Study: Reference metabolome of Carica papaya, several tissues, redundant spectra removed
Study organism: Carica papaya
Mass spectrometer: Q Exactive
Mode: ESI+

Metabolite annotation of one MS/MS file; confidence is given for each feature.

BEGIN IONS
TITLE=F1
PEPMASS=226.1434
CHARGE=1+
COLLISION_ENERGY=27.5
56.0503 8 C3H6N+
70.1027 7
84.0812 7
94.0655 15 C6H8N+
96.0811 6
108.0810 27 C7H10N+
122.0965 12 C8H12N+
123.0805 22 C8H11O+
131.0853 6
140.1069 22 C8H14NO+ (loss of C4H6O2)
148.1119 56 C10H14N+ (loss of C2H6O3)
149.0961 6
150.0912 7
166.1226 186 C10H16NO+ (loss of C2H4O2)
168.1021 18 C9H14NO2+ (loss of C3H6O)
208.1330 32 C12H18NO2+ (loss of H2O)
226.1435 999 C12H20NO3+ (precursor)
END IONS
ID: Likely formula C12H19NO3 ([M+H]+, ion C12H20NO3+). Confidence 0.70.

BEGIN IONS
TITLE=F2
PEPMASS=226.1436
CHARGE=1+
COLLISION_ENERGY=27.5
70.0658 39 C4H8N+
84.0813 41 C5H10N+
94.0656 16 C6H8N+
97.0288 15 C5H5O2+
108.0811 27 C7H10N+
119.0189 17
120.0809 14 C8H10N+
122.0966 15 C8H12N+
123.0805 22 C8H11O+
125.0707 18
136.0617 16
140.1066 14 C8H14NO+ (loss of C4H6O2)
148.1119 56 C10H14N+ (loss of C2H6O3)
166.1225 195 C10H16NO+ (loss of C2H4O2)
168.1020 17 C9H14NO2+ (loss of C3H6O)
208.1329 37 C12H18NO2+ (loss of H2O)
209.1281 37
226.1433 999 C12H20NO3+ (precursor)
END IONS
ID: Composition C12H20NO3+; not identified further. Confidence 1.00.

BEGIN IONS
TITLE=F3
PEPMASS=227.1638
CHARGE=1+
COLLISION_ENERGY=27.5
71.0499 134 C4H7O+
81.0705 82 C6H9+
86.0970 224
93.0702 78 C7H9+
95.0495 999 C6H7O+
97.0652 132 C6H9O+
99.0444 138 C5H7O2+
99.0808 174 C6H11O+
107.0858 91 C8H11+
109.0650 119 C7H9O+
121.1012 111 C9H13+
133.1011 235 C10H13+ (loss of C3H10O3)
139.1115 81 C9H15O+ (loss of C4H8O2)
153.0908 284 C9H13O2+ (loss of C4H10O)
171.1017 132 C9H15O3+ (loss of C4H8)
173.1326 78 C13H17+ (loss of 3 H2O)
209.1533 198 C13H21O2+ (loss of H2O)
227.1638 441 C13H23O3+ (precursor)
END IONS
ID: Formula only (level 4): ion C13H23O3+; adduct uncertain.
